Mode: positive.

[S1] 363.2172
363.217 (100, precursor), 121.065 (55, C8H9O+), 309.185 (47, C21H25O2+ loss of 3 H2O), 345.206 (45, C21H29O4+ loss of H2O), 281.190 (40, C20H25O+ loss of CH6O4), 123.081 (26, C8H11O+), 327.196 (24, C21H27O3+ loss of 2 H2O), 299.200 (22, C20H27O2+ loss of CH2O2 + H2O), 97.065 (16, C6H9O+), 159.117 (14, C12H15+), 151.075 (11, C9H11O2+), 175.112 (11, C12H15O+), 145.101 (10, C11H13+), 107.086 (10, C8H11+), 147.081 (10, C10H11O+), 133.101 (10, C10H13+), 135.081 (9, C9H11O+), 267.174 (9, C19H23O+ loss of C2H8O4), 105.070 (9, C8H9+), 161.096 (8, C11H13O+), 173.096 (8, C12H13O+), 109.065 (8, C7H9O+), 157.101 (8, C12H13+), 163.112 (8, C11H15O+), 291.174 (7, C21H23O+ loss of H8O4), 147.117 (7, C11H15+), 93.070 (7, C7H9+), 263.180 (7, C20H23+), 119.086 (7, C9H11+), 131.086 (7, C10H11+), 171.117 (7, C13H15+), 189.127 (7, C13H17O+), 187.112 (7, C13H15O+), 81.071 (7, C6H9+), 204.102 (7), 95.086 (6, C7H11+)
Annotation: Composition C21H31O5+; not identified further. Eluted at 350 s.

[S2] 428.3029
428.302 (100, precursor), 118.087 (54, C5H12NO2+), 85.029 (22, C4H5O2+), 249.185 (18, C16H25O2+), 231.175 (16, C16H23O+), 189.164 (14, C14H21+), 133.101 (11, C10H13+), 99.081 (10, C6H11O+), 135.081 (10, C9H11O+), 200.201 (8, C12H26NO+), 203.180 (7, C15H23+), 93.070 (7, C7H9+), 119.086 (6, C9H11+), 144.102 (6, C7H14NO2+), 410.291 (5, C23H40NO5+ loss of H2O), 117.070 (5, C9H9+), 213.164 (5, C16H21+), 105.070 (4, C8H9+), 123.081 (4, C8H11O+), 109.102 (3, C8H13+), 95.086 (3, C7H11+), 81.071 (3, C6H9+), 91.055 (3, C7H7+), 147.117 (2, C11H15+), 127.112 (2, C8H15O+), 157.050 (2, C7H9O4+), 187.149 (2), 116.071 (2), 121.102 (2), 79.055 (2), 242.175 (2), 125.097 (2), 207.174 (2), 186.149 (2), 410.340 (2), 131.085 (2)
Annotation: acylcarnitine; CAR 16:2;O2; C23H41NO6; [M+H]+. Only the carbons, unsaturation and extra oxygens of the chain are known. Eluted at 349 s.

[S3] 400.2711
400.270 (100, precursor), 85.029 (21, C4H5O2+), 161.133 (13, C12H17+), 95.086 (12, C7H11+), 135.117 (11, C10H15+), 179.143 (9, C12H19O+), 81.071 (9, C6H9+), 119.086 (7, C9H11+), 153.127 (7, C10H17O+), 93.070 (6, C7H9+), 144.102 (5, C7H14NO2+), 197.154 (5, C12H21O2+), 109.102 (4, C8H13+), 105.070 (4, C8H9+), 133.101 (4, C10H13+), 91.055 (4, C7H7+), 107.086 (4, C8H11+), 323.185 (4, C18H27O5+ loss of C3H11NO), 79.055 (4, C6H7+), 83.086 (3, C6H11+), 221.154 (3, C14H21O2+), 137.133 (2, C10H17+), 121.102 (2, C9H13+), 97.065 (2, C6H9O+), 239.164 (2, C14H23O3+), 151.148 (2, C11H19+), 99.081 (2, C6H11O+), 83.050 (2, C5H7O+), 175.148 (2, C13H19+), 123.081 (2, C8H11O+), 109.065 (1, C7H9O+), 145.050 (1, C6H9O4+), 123.117 (1, C9H15+), 239.091 (1), 203.143 (1, C14H19O+), 95.050 (1, C6H7O+)
Annotation: [M+H]+ of CAR 14:2;O2, C21H37NO6 (rule-based lipid annotation). The places of the oxygens and of any double bond are not determined. Eluted at 349 s.

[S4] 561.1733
561.173 (100, precursor), 423.142 (76, C22H24NaO7+), 167.071 (31, C9H11O3+), 383.150 (11, C22H23O6+), 205.086 (10, C12H13O3+), 247.097 (9, C14H15O4+), 408.118 (9, C21H21NaO7+•), 401.160 (7), 351.123 (7, C21H19O5+), 392.123 (7), 189.091 (6, C12H13O2+), 217.086 (4, C13H13O3+), 241.047 (4, C12H10NaO4+), 189.053 (4, C9H10NaO3+), 229.086 (4, C14H13O3+), 291.102 (4, C19H15O3+), 393.136 (3), 323.128 (2), 107.050 (2), 269.079 (2), 377.099 (2), 256.071 (2), 176.044 (2), 187.076 (2), 174.068 (2), 352.131 (2), 336.098 (2), 330.113 (2), 263.108 (2), 89.060 (2), 169.065 (2)
Annotation: C29H30NaO10+; most likely C29H30O10 as [M+Na]+. No structure assigned. Another ion of the same compound would help confirm this. Eluted at 351 s.

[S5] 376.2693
323.222 (100, C19H31O4+ loss of 2 H2O + NH3), 291.196 (69, C18H27O3+ loss of CH11NO3), 81.071 (49, C6H9+), 193.122 (44, C12H17O2+), 147.117 (34, C11H15+), 165.128 (32, C11H17O+), 273.185 (32, C18H25O2+), 95.050 (29, C6H7O+), 305.211 (28, C19H29O3+ loss of H9NO3), 121.102 (28, C9H13+), 109.065 (25, C7H9O+), 225.149 (23), 93.070 (22, C7H9+), 123.081 (22, C8H11O+), 125.096 (21, C8H13O+), 107.086 (21, C8H11+), 97.065 (20, C6H9O+), 173.118 (20, C9H17O3+), 95.086 (20, C7H11+), 99.081 (19, C6H11O+), 163.112 (17, C11H15O+), 119.086 (17, C9H11+), 105.070 (17, C8H9+), 109.102 (17, C8H13+), 197.154 (17, C12H21O2+), 79.055 (16, C6H7+), 149.096 (16, C10H13O+), 137.096 (16, C9H13O+), 145.101 (15, C11H13+), 133.101 (15, C10H13+), 131.086 (14, C10H11+), 195.138 (13, C12H19O2+), 203.127 (13, C10H19O4+), 175.112 (13, C12H15O+), 187.133 (13, C10H19O3+), 97.102 (13, C7H13+)
Annotation: C19H38NO6+; most likely C19H34O6 as [M+NH4]+. No structure assigned. Eluted at 350 s.

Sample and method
Organism or sample type: Mus musculus
Mass spectrometer: Q Exactive
Preparation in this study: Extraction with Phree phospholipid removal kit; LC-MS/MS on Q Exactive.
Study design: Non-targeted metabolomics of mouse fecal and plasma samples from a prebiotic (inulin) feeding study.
Treatment: inulin prebiotic
Extract: Phree phospholipid removal kit
Data set: Plasma and Fecal Samples
